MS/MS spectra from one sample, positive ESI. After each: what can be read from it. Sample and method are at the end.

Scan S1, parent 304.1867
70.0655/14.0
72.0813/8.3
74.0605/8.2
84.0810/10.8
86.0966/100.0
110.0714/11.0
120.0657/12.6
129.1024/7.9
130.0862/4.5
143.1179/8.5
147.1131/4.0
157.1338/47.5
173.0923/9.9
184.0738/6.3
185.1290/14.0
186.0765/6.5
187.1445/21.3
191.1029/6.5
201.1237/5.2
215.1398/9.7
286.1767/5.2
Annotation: Ion C13H26N3O5+, likely [M+H]+ of C13H25N3O5; structure open. Likely class: Polypeptides. (p = 0.99). Eluted at 0.5 min.
Assigned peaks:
  286.1767: C13H24N3O4+
  215.1398: C10H19N2O3+
  201.1237: C9H17N2O3+
  191.1029: C7H15N2O4+
  187.1445: C9H19N2O2+
  186.0765: C8H12NO4+
  185.1290: C9H17N2O2+
  173.0923: C7H13N2O3+
  157.1338: C8H17N2O+
  147.1131: C6H15N2O2+
  143.1179: C7H15N2O+
  130.0862: C6H12NO2+
  129.1024: C6H13N2O+
  120.0657: C4H10NO3+
  110.0714: C5H8N3+
  86.0966: C5H12N+
  84.0810: C5H10N+
  74.0605: C3H8NO+
  72.0813: C4H10N+
  70.0655: C4H8N+
Ranked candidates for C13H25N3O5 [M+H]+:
  Ile-Ala-Thr, CCC(C)C(N)C(=O)NC(C)C(=O)NC(C(=O)O)C(C)O: 0.24
  Leu-Ala-Thr, CC(C)CC(N)C(=O)NC(C)C(=O)NC(C(=O)O)C(C)O: 0.06
  not listed: 0.70

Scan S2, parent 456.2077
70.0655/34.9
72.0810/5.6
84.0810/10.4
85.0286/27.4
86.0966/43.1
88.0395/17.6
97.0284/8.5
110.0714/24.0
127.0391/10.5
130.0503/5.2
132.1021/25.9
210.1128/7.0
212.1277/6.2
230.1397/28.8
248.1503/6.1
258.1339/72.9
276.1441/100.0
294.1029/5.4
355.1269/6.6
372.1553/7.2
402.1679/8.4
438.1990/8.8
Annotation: The ion is C18H34NO12+. (p = 1.00). Eluted at 0.4 min.
Assigned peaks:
  438.1990: C18H32NO11+
  276.1441: C12H22NO6+
  258.1339: C12H20NO5+
  248.1503: C11H22NO5+
  230.1397: C11H20NO4+
  212.1277: C11H18NO3+
  210.1128: C11H16NO3+
  132.1021: C6H14NO2+
  130.0503: C5H8NO3+
  127.0391: C6H7O3+
  97.0284: C5H5O2+
  88.0395: C3H6NO2+
  86.0966: C5H12N+
  85.0286: C4H5O2+
  84.0810: C5H10N+
  72.0810: C4H10N+
  70.0655: C4H8N+

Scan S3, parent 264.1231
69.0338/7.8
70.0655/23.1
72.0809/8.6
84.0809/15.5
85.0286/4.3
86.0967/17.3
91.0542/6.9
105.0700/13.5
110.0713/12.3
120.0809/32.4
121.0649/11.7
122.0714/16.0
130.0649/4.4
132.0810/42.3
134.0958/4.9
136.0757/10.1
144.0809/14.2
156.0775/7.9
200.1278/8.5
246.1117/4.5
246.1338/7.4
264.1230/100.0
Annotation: The ion is C14H18NO4+. (p = 0.96). Eluted at 0.5 min.
Assigned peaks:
  264.1230: precursor
  246.1117: C14H16NO3+
  144.0809: C10H10N+
  136.0757: C8H10NO+
  134.0958: C9H12N+
  132.0810: C9H10N+
  130.0649: C9H8N+
  121.0649: C8H9O+
  120.0809: C8H10N+
  105.0700: C8H9+
  91.0542: C7H7+
  86.0967: C5H12N+
  85.0286: C4H5O2+
  84.0809: C5H10N+
  72.0809: C4H10N+
  70.0655: C4H8N+
  69.0338: C4H5O+

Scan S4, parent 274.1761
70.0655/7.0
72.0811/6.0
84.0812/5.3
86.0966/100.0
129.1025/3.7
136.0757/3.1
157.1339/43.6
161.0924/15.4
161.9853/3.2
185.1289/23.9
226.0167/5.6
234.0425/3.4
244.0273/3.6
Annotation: Ion C12H24N3O4+, likely [M+H]+ of C12H23N3O4; structure open. Likely class: Polypeptides. (p = 0.98). Eluted at 0.5 min.
Assigned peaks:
  185.1289: C9H17N2O2+
  161.0924: C6H13N2O3+
  157.1339: C8H17N2O+
  86.0966: C5H12N+
  84.0812: C5H10N+
  72.0811: C4H10N+
  70.0655: C4H8N+
Ranked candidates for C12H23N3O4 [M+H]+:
  Ile-Ala-Ala, CCC(C)C(N)C(=O)NC(C)C(=O)NC(C)C(=O)O: 0.15
  Leu-Ala-Ala, CC(C)CC(N)C(=O)NC(C)C(=O)NC(C)C(=O)O: 0.11
  not listed: 0.74

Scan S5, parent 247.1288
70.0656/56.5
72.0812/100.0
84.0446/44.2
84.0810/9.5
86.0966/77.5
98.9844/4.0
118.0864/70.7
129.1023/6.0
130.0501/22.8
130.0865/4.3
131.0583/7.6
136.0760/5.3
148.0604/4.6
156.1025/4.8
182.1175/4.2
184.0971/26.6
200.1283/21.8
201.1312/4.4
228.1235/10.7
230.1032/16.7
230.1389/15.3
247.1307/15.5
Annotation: Ion C10H19N2O5+, likely [M+H]+ of C10H18N2O5; structure open. Likely class: Carboxylic acids and derivatives. (p = 0.95). Eluted at 0.4 min.
Assigned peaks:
  247.1307: precursor
  230.1032: C10H16NO5+
  184.0971: C9H14NO3+
  156.1025: C8H14NO2+
  148.0604: C5H10NO4+
  136.0760: C8H10NO+
  130.0865: C6H12NO2+
  130.0501: C5H8NO3+
  129.1023: C6H13N2O+
  118.0864: C5H12NO2+
  86.0966: C5H12N+
  84.0810: C5H10N+
  84.0446: C4H6NO+
  72.0812: C4H10N+
  70.0656: C4H8N+
Ranked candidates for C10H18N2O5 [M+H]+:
  gamma-glutamylvaline, CC(C)C(NC(=O)CCC(N)C(=O)O)C(=O)O: 0.47
  H-glu-val-oh, CC(C)C(NC(=O)C(N)CCC(=O)O)C(=O)O: 0.06
  2-amino-5-[[(1S)-1-carboxybutyl]amino]-5-oxopentanoic acid, CCCC(NC(=O)CCC(N)C(=O)O)C(=O)O: 0.05
  not listed: 0.42

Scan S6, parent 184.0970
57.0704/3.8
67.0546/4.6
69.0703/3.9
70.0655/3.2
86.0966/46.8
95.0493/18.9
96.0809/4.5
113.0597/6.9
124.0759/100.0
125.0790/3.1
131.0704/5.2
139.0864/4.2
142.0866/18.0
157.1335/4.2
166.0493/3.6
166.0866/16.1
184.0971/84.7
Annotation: The ion is C9H14NO3+. (p = 1.00). Eluted at 0.5 min.
Assigned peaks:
  184.0971: precursor
  166.0866: C9H12NO2+
  142.0866: C7H12NO2+
  131.0704: C6H11O3+
  124.0759: C7H10NO+
  113.0597: C6H9O2+
  96.0809: C6H10N+
  95.0493: C6H7O+
  86.0966: C5H12N+
  67.0546: C5H7+

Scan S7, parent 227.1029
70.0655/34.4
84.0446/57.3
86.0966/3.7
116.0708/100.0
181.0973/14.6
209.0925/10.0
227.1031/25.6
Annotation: [M+H]+, C10H14N2O4, O=C1CCC(C(=O)N2CCCC2C(=O)O)N1, PyroGlu-Pro [level 2]. (Carboxylic acids and derivatives). Eluted at 0.5 min.
Assigned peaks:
  227.1031: precursor
  209.0925: C10H13N2O3+
  181.0973: C9H13N2O2+
  116.0708: C5H10NO2+
  84.0446: C4H6NO+ from *C1CCC(=O)N1
  70.0655: C4H8N+ pyrrolinium (proline/pyrrolidine immonium)

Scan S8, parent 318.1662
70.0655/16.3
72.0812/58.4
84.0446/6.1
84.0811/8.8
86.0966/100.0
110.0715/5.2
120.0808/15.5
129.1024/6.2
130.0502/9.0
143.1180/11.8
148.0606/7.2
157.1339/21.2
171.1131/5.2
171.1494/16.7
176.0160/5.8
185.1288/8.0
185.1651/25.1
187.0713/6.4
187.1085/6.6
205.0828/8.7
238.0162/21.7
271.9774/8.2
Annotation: Ion C13H24N3O6+, likely [M+H]+ of C13H23N3O6; structure open. (p = 0.95). Eluted at 0.5 min.
Assigned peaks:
  205.0828: C7H13N2O5+
  187.1085: C8H15N2O3+
  187.0713: C7H11N2O4+
  185.1651: C10H21N2O+
  185.1288: C9H17N2O2+
  171.1494: C9H19N2O+
  171.1131: C8H15N2O2+
  157.1339: C8H17N2O+
  148.0606: C5H10NO4+
  143.1180: C7H15N2O+
  130.0502: C5H8NO3+
  129.1024: C6H13N2O+
  120.0808: C8H10N+
  110.0715: C5H8N3+
  86.0966: C5H12N+
  84.0811: C5H10N+
  84.0446: C4H6NO+
  72.0812: C4H10N+
  70.0655: C4H8N+
Ranked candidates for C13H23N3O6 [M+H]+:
  Ala-Val-Glu, CC(N)C(=O)NC(C(=O)NC(CCC(=O)O)C(=O)O)C(C)C: 0.09
  Val-Ala-Glu, CC(NC(=O)C(N)C(C)C)C(=O)NC(CCC(=O)O)C(=O)O: 0.07
  Gly-Ile-Glu, CCC(C)C(NC(=O)CN)C(=O)NC(CCC(=O)O)C(=O)O: 0.03
  not listed: 0.81

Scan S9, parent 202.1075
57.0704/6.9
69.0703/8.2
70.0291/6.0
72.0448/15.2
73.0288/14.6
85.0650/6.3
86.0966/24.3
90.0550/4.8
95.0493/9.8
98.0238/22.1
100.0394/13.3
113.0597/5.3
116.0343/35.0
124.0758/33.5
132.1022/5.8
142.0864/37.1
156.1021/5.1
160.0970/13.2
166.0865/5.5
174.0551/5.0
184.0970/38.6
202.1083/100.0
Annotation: The ion is C9H16NO4+. Likely class: Organooxygen compounds. (p = 1.00). Eluted at 0.5 min.
Assigned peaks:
  202.1083: precursor
  184.0970: C9H14NO3+
  166.0865: C9H12NO2+
  160.0970: C7H14NO3+
  156.1021: C8H14NO2+
  142.0864: C7H12NO2+
  132.1022: C6H14NO2+
  124.0758: C7H10NO+
  116.0343: C4H6NO3+
  113.0597: C6H9O2+
  100.0394: C4H6NO2+
  98.0238: C4H4NO2+
  95.0493: C6H7O+
  90.0550: C3H8NO2+
  86.0966: C5H12N+
  85.0650: C5H9O+
  73.0288: C3H5O2+
  72.0448: C3H6NO+
  70.0291: C3H4NO+
  69.0703: C5H9+
  57.0704: C4H9+

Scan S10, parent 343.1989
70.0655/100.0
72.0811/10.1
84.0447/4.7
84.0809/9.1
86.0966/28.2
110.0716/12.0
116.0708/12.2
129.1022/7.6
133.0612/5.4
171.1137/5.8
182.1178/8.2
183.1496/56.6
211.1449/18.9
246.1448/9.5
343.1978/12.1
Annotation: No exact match. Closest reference: Melanostatin, CC(C)CC(NC(=O)C1CCCN1)C(=O)NCC(N)=O ([M+H]+ 285.1921), shifted by +58.0055 (+C2H2O2). So [M+H]+ of C15H26N4O5. Treat the relationship as a lead only. Eluted at 0.5 min.
Assigned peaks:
  343.1978: precursor
  246.1448: C10H20N3O4+
  211.1449: C11H19N2O2+
  183.1496: C10H19N2O+
  171.1137: C8H15N2O2+
  86.0966: C5H12N+
  70.0655: C4H8N+

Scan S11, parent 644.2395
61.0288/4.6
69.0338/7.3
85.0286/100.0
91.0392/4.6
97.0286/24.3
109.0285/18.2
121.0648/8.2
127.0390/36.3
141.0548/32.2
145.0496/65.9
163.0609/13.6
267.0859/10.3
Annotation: The ion is C25H42NO18+. (p = 1.00). Eluted at 0.4 min.
Assigned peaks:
  267.0859: C13H15O6+
  163.0609: C6H11O5+
  145.0496: C6H9O4+
  141.0548: C7H9O3+
  127.0390: C6H7O3+
  121.0648: C8H9O+
  109.0285: C6H5O2+
  97.0286: C5H5O2+
  91.0392: C3H7O3+
  85.0286: C4H5O2+
  69.0338: C4H5O+
  61.0288: C2H5O2+

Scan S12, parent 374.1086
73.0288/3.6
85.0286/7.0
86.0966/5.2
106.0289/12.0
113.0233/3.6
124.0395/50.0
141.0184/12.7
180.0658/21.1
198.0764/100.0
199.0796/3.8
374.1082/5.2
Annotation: The ion is C15H20NO10+. Likely class: Organooxygen compounds. (p = 1.00). Eluted at 0.4 min.
Assigned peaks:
  374.1082: precursor
  198.0764: C9H12NO4+
  180.0658: C9H10NO3+
  141.0184: C6H5O4+
  124.0395: C6H6NO2+
  106.0289: C6H4NO+
  86.0966: C5H12N+
  85.0286: C4H5O2+

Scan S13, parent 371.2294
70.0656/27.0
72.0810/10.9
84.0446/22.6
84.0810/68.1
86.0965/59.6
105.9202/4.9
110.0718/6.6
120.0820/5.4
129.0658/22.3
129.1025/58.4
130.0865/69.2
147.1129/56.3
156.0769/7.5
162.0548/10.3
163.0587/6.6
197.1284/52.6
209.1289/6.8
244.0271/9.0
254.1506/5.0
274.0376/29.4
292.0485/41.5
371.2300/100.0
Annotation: The ion is C17H31N4O5+. Likely class: Polypeptides. (p = 1.00). Eluted at 0.6 min.
Assigned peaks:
  371.2300: precursor
  254.1506: C12H20N3O3+
  209.1289: C11H17N2O2+
  197.1284: C10H17N2O2+
  162.0548: C9H8NO2+
  156.0769: C6H10N3O2+
  147.1129: C6H15N2O2+
  130.0865: C6H12NO2+
  129.1025: C6H13N2O+
  129.0658: C5H9N2O2+
  110.0718: C5H8N3+
  86.0965: C5H12N+
  84.0810: C5H10N+
  84.0446: C4H6NO+
  72.0810: C4H10N+
  70.0656: C4H8N+
Ranked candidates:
  Pyroglutamylisoleucyllysine, CCC(C)C(NC(=O)C1CCC(=O)N1)C(=O)NC(CCCCN)C(=O)O as [M+H]+: 0.21
  PyroGlu-Leu-Lys, CC(C)CC(NC(=O)C1CCC(=O)N1)C(=O)NC(CCCCN)C(=O)O as [M+H]+: 0.07
  glutamylisoleucyllysine, CCC(C)C(NC(=O)C(N)CCC(=O)O)C(=O)NC(CCCCN)C(=O)O as [M+H-H2O]+: 0.04
  glutamylleucyllysine, CC(C)CC(NC(=O)C(N)CCC(=O)O)C(=O)NC(CCCCN)C(=O)O as [M+H-H2O]+: 0.04
  not listed: 0.64

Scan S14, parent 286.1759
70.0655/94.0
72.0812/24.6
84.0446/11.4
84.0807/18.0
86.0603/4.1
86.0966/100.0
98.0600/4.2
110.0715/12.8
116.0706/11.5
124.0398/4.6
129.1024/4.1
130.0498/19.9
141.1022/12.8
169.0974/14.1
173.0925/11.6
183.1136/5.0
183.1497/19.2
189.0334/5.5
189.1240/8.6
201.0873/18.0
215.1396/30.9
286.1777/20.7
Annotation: Ion C13H24N3O4+, likely [M+H]+ of C13H23N3O4; structure open. Likely class: Carboxylic acids and derivatives. (p = 0.95). Eluted at 0.6 min.
Assigned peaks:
  286.1777: precursor
  215.1396: C10H19N2O3+
  201.0873: C8H13N2O4+
  189.1240: C8H17N2O3+
  183.1497: C10H19N2O+
  183.1136: C9H15N2O2+
  173.0925: C7H13N2O3+
  169.0974: C8H13N2O2+
  141.1022: C7H13N2O+
  130.0498: C5H8NO3+
  129.1024: C6H13N2O+
  124.0398: C6H6NO2+
  116.0706: C5H10NO2+
  110.0715: C5H8N3+
  98.0600: C5H8NO+
  86.0966: C5H12N+
  86.0603: C4H8NO+
  84.0807: C5H10N+
  84.0446: C4H6NO+
  72.0812: C4H10N+
  70.0655: C4H8N+
Ranked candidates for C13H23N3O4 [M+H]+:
  Ala-Val-Pro, CC(N)C(=O)NC(C(=O)N1CCCC1C(=O)O)C(C)C: 0.30
  not listed: 0.70

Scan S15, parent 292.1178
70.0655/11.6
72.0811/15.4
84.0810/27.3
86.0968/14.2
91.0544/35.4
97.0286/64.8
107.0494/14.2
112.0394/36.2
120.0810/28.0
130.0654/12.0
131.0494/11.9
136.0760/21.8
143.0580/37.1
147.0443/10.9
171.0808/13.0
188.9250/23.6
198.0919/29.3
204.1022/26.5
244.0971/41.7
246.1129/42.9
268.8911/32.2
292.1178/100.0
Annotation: Tentative composition C15H18NO5+. (p = 0.78). Eluted at 0.5 min.
Assigned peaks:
  292.1178: precursor
  246.1129: C14H16NO3+
  244.0971: C14H14NO3+
  204.1022: C12H14NO2+
  198.0919: C13H12NO+
  171.0808: C12H11O+
  147.0443: C9H7O2+
  136.0760: C8H10NO+
  131.0494: C9H7O+
  130.0654: C9H8N+
  120.0810: C8H10N+
  112.0394: C5H6NO2+
  107.0494: C7H7O+
  97.0286: C5H5O2+
  91.0544: C7H7+
  86.0968: C5H12N+
  84.0810: C5H10N+
  72.0811: C4H10N+
  70.0655: C4H8N+

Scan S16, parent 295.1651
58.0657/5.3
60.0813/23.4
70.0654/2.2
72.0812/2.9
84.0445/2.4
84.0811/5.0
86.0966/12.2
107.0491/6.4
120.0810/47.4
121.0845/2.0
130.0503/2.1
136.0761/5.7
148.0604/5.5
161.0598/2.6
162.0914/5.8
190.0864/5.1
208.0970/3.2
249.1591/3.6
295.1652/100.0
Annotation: The ion is C15H23N2O4+. Likely class: Carboxylic acids and derivatives. (p = 0.94). Eluted at 0.6 min.
Assigned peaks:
  295.1652: precursor
  249.1591: C14H21N2O2+
  208.0970: C11H14NO3+
  190.0864: C11H12NO2+
  162.0914: C10H12NO+
  161.0598: C10H9O2+
  148.0604: C5H10NO4+
  136.0761: C8H10NO+
  130.0503: C5H8NO3+
  120.0810: C8H10N+
  107.0491: C7H7O+
  86.0966: C5H12N+
  84.0811: C5H10N+
  84.0445: C4H6NO+
  72.0812: C4H10N+
  70.0654: C4H8N+
  60.0813: C3H10N+
  58.0657: C3H8N+
Ranked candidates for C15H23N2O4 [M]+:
  CC(C(=O)NC(Cc1ccc(O)cc1)C(=O)O)[N+](C)(C)C (in silico): 0.23
  not listed: 0.77

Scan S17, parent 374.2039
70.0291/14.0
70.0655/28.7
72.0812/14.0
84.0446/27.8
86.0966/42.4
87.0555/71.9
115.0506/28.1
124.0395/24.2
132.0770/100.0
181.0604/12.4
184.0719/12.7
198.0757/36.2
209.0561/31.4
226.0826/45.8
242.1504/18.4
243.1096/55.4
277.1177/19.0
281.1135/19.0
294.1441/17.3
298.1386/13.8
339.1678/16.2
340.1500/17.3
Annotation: Ion C15H28N5O6+, likely [M+H]+ of C15H27N5O6; structure open. (p = 0.98). Eluted at 0.5 min.
Assigned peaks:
  339.1678: C15H23N4O5+
  294.1441: C14H20N3O4+
  281.1135: C13H17N2O5+
  277.1177: C14H17N2O4+
  243.1096: C9H15N4O4+
  242.1504: C11H20N3O3+
  226.0826: C9H12N3O4+
  198.0757: C9H12NO4+
  184.0719: C7H10N3O3+
  181.0604: C8H9N2O3+
  132.0770: C4H10N3O2+
  124.0395: C6H6NO2+
  115.0506: C4H7N2O2+
  87.0555: C3H7N2O+
  86.0966: C5H12N+
  84.0446: C4H6NO+
  72.0812: C4H10N+
  70.0655: C4H8N+
  70.0291: C3H4NO+
Ranked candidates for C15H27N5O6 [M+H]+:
  Asn-Gln-Ile, CCC(C)C(NC(=O)C(CCC(N)=O)NC(=O)C(N)CC(N)=O)C(=O)O: 0.21
  Asn-Gln-Leu, CC(C)CC(NC(=O)C(CCC(N)=O)NC(=O)C(N)CC(N)=O)C(=O)O: 0.07
  not listed: 0.72

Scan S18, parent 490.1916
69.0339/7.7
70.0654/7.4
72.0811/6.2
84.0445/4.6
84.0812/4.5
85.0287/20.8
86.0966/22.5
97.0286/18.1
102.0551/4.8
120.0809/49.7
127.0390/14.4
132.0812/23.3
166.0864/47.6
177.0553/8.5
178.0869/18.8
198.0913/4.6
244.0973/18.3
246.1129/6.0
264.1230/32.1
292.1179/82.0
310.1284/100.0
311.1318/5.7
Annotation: The ion is C21H32NO12+. (p = 1.00). Eluted at 0.5 min.
Assigned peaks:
  310.1284: C15H20NO6+
  292.1179: C15H18NO5+
  264.1230: C14H18NO4+
  246.1129: C14H16NO3+
  244.0973: C14H14NO3+
  198.0913: C13H12NO+
  178.0869: C10H12NO2+
  177.0553: C10H9O3+
  166.0864: C9H12NO2+
  132.0812: C9H10N+
  127.0390: C6H7O3+
  120.0809: C8H10N+
  102.0551: C4H8NO2+
  97.0286: C5H5O2+
  86.0966: C5H12N+
  85.0287: C4H5O2+
  84.0812: C5H10N+
  84.0445: C4H6NO+
  72.0811: C4H10N+
  70.0654: C4H8N+
  69.0339: C4H5O+

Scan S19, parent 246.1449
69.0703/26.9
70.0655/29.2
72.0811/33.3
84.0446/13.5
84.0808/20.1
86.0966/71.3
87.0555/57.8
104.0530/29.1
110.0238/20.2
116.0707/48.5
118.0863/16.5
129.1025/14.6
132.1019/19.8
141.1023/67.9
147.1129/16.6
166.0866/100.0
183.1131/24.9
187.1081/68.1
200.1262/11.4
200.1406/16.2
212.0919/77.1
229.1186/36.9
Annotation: Level 3: related to the [M+H]+ ion of aspartylleucine, CC(C)CC(NC(=O)C(N)CC(=O)O)C(=O)O, with +HN -O (-0.9840 Da). Likely C10H19N3O4, observed as [M+H]+. The scaffold is a hypothesis. Eluted at 0.5 min.
Assigned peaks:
  229.1186: C10H17N2O4+
  200.1406: C9H18N3O2+
  187.1081: C8H15N2O3+
  183.1131: C9H15N2O2+
  166.0866: C9H12NO2+
  141.1023: C7H13N2O+
  132.1019: C6H14NO2+
  129.1025: C6H13N2O+
  116.0707: C5H10NO2+
  110.0238: C5H4NO2+
  87.0555: C3H7N2O+
  86.0966: C5H12N+
  84.0808: C5H10N+
  84.0446: C4H6NO+
  72.0811: C4H10N+
  70.0655: C4H8N+
  69.0703: C5H9+

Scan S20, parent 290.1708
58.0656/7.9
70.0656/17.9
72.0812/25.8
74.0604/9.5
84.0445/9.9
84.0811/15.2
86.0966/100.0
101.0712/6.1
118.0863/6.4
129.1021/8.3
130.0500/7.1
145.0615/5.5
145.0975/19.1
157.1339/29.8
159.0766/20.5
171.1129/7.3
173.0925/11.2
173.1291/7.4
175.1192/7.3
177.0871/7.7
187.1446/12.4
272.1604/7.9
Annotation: Ion C12H24N3O5+, likely [M+H]+ of C12H23N3O5; structure open. (p = 0.97). Eluted at 0.4 min.
Assigned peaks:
  272.1604: C12H22N3O4+
  187.1446: C9H19N2O2+
  177.0871: C6H13N2O4+
  173.1291: C8H17N2O2+
  173.0925: C7H13N2O3+
  171.1129: C8H15N2O2+
  159.0766: C6H11N2O3+
  157.1339: C8H17N2O+
  145.0975: C6H13N2O2+
  145.0615: C5H9N2O3+
  130.0500: C5H8NO3+
  129.1021: C6H13N2O+
  118.0863: C5H12NO2+
  101.0712: C4H9N2O+
  86.0966: C5H12N+
  84.0811: C5H10N+
  84.0445: C4H6NO+
  74.0604: C3H8NO+
  72.0812: C4H10N+
  70.0656: C4H8N+
  58.0656: C3H8N+

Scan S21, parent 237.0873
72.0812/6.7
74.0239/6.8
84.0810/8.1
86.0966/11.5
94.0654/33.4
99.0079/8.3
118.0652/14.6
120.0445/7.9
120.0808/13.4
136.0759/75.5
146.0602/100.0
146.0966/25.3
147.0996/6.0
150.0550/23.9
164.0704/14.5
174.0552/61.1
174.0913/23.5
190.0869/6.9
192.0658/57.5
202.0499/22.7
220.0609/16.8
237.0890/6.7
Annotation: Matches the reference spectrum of Formylkynurenine. Formula C11H12N2O4, ion [M+H]+, structure NC(CC(=O)c1ccccc1NC=O)C(=O)O. A positional isomer or stereoisomer could give the same spectrum. (Organic oxygen compounds / Organooxygen compounds). Eluted at 0.5 min.
Assigned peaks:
  237.0890: precursor
  220.0609: C11H10NO4+
  202.0499: C11H8NO3+
  192.0658: C10H10NO3+
  174.0552: C10H8NO2+
  164.0704: C9H10NO2+ from *CC(=O)c1ccccc1NC=O
  150.0550: C8H8NO2+ from *C(=O)c1ccccc1NC=O
  146.0602: C9H8NO+
  136.0759: C8H10NO+
  120.0445: C7H6NO+ from *c1ccccc1NC=O
  118.0652: C8H8N+
  99.0079: C4H3O3+
  94.0654: C6H8N+
  84.0810: C5H10N+
  74.0239: C2H4NO2+

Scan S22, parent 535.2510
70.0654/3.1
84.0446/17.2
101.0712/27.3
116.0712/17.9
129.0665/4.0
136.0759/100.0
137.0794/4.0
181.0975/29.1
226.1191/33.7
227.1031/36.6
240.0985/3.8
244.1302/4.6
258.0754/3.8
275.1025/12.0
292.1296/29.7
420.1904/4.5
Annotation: Ion C24H35N6O8+, likely [M+H]+ of C24H34N6O8; structure open. Likely class: Polypeptides. (p = 1.00). Eluted at 0.6 min.
Assigned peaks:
  292.1296: C14H18N3O4+
  275.1025: C14H15N2O4+
  244.1302: C10H18N3O4+
  227.1031: C10H15N2O4+
  226.1191: C10H16N3O3+
  181.0975: C9H13N2O2+
  136.0759: C8H10NO+
  116.0712: C5H10NO2+
  101.0712: C4H9N2O+
  84.0446: C4H6NO+
Ranked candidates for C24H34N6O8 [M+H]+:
  NC(=O)CCC(NC(=O)C(N)Cc1ccc(O)cc1)C(=O)NC(CCC(N)=O)C(=O)N1CCCC1C(=O)O (in silico): 0.21
  not listed: 0.79

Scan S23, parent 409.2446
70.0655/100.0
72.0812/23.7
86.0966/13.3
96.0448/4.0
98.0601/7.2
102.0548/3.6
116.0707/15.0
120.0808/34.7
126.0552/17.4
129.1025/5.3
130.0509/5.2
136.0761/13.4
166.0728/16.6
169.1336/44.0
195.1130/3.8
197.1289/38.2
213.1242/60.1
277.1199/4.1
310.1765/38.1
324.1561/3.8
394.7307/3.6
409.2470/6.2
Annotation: Ion C20H33N4O5+, likely [M+H]+ of C20H32N4O5; structure open. Likely class: Polypeptides. (p = 0.97). Eluted at 0.6 min.
Assigned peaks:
  409.2470: precursor
  310.1765: C15H24N3O4+
  277.1199: C14H17N2O4+
  213.1242: C10H17N2O3+
  197.1289: C10H17N2O2+
  169.1336: C9H17N2O+
  136.0761: C8H10NO+
  130.0509: C5H8NO3+
  129.1025: C6H13N2O+
  126.0552: C6H8NO2+
  120.0808: C8H10N+
  116.0707: C5H10NO2+
  98.0601: C5H8NO+
  96.0448: C5H6NO+
  86.0966: C5H12N+
  72.0812: C4H10N+
  70.0655: C4H8N+
Ranked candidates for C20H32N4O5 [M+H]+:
  CC(C)C(N)C(=O)N1CCCC1C(=O)N1CCCC1C(=O)N1CCCC1C(=O)O (in silico): 0.22
  not listed: 0.78

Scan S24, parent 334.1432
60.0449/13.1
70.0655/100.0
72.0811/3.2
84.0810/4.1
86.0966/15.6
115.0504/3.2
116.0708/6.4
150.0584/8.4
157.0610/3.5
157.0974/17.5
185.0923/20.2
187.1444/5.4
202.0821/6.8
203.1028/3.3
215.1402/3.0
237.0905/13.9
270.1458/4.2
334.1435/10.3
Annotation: Ion C13H24N3O5S+, likely [M+H]+ of C13H23N3O5S; structure open. Likely class: Carboxylic acids and derivatives. (p = 0.98). Eluted at 0.5 min.
Assigned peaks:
  334.1435: precursor
  270.1458: C12H20N3O4+
  237.0905: C8H17N2O4S+
  202.0821: C7H12N3O4+
  187.1444: C9H19N2O2+
  185.0923: C8H13N2O3+
  157.0974: C7H13N2O2+
  150.0584: C5H12NO2S+
  116.0708: C5H10NO2+
  86.0966: C5H12N+
  84.0810: C5H10N+
  70.0655: C4H8N+
  60.0449: C2H6NO+
Ranked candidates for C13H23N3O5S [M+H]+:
  Pro-Ser-Met, CSCCC(NC(=O)C(CO)NC(=O)C1CCCN1)C(=O)O: 0.43
  not listed: 0.57

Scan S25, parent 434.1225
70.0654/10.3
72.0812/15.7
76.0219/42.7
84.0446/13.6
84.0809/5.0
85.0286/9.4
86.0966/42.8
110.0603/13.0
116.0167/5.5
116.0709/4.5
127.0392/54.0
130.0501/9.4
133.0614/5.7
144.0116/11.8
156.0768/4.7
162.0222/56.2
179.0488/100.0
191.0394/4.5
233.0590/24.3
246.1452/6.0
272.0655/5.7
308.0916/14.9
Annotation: Ion C16H24N3O9S+, likely [M+H]+ of C16H23N3O9S; structure open. Likely class: Carboxylic acids and derivatives. (p = 0.92). Eluted at 0.4 min.
Assigned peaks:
  308.0916: C10H18N3O6S+
  246.1452: C10H20N3O4+
  162.0222: C5H8NO3S+
  156.0768: C6H10N3O2+
  144.0116: C5H6NO2S+
  133.0614: C4H9N2O3+
  130.0501: C5H8NO3+
  127.0392: C6H7O3+
  116.0709: C5H10NO2+
  116.0167: C4H6NOS+
  110.0603: C6H8NO+
  86.0966: C5H12N+
  85.0286: C4H5O2+
  84.0809: C5H10N+
  84.0446: C4H6NO+
  76.0219: C2H6NS+
  72.0812: C4H10N+
  70.0654: C4H8N+

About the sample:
Source: Mus musculus
Acquired on: Q Exactive
This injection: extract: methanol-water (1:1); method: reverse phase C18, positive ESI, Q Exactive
Data set: ABX 3D Mouse Plates 1-16
Repository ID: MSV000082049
